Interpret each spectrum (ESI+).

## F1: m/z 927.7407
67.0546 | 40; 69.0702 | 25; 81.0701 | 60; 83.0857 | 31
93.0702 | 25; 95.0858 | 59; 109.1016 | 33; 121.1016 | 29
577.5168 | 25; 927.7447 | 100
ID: C59H100NaO6+; most likely C59H100O6 as [M+Na]+. No structure assigned. Likely class: Glycerolipids. It comes off at 20.5 min. Collision energy 27.5.

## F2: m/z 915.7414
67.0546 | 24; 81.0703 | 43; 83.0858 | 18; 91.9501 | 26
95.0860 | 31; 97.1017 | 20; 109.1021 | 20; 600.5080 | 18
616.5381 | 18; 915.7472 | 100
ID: Best ion formula, uncertain: C58H100NaO6+. It comes off at 20.6 min. Collision energy 27.5.

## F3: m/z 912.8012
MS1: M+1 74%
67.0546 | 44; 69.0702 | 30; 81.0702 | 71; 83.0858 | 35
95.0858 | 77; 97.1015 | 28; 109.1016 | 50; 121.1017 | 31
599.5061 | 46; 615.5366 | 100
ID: triacylglycerol; TG 55:5; C58H102O6; [M+NH4]+. Only the total of carbons and double bonds is known. It comes off at 20.6 min. Collision energy 27.5.

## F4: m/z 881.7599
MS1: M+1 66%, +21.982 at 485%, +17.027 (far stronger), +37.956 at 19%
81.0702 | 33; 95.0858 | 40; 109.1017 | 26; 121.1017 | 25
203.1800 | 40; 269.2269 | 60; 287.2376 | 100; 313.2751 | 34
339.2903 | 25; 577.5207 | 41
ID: Best ion formula, uncertain: C57H101O6+. It comes off at 20.6 min. Collision energy 27.5.

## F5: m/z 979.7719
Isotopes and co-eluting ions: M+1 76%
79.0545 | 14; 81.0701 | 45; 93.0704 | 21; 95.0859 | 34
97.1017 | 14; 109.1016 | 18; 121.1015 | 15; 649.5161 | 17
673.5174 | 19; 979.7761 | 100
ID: Best ion formula, uncertain: C63H104NaO6+. It comes off at 20.6 min. Collision energy 27.5.

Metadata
Mass spectrometer: Thermo Q Exactive Orbitrap
Run type: pooled QC
Sample: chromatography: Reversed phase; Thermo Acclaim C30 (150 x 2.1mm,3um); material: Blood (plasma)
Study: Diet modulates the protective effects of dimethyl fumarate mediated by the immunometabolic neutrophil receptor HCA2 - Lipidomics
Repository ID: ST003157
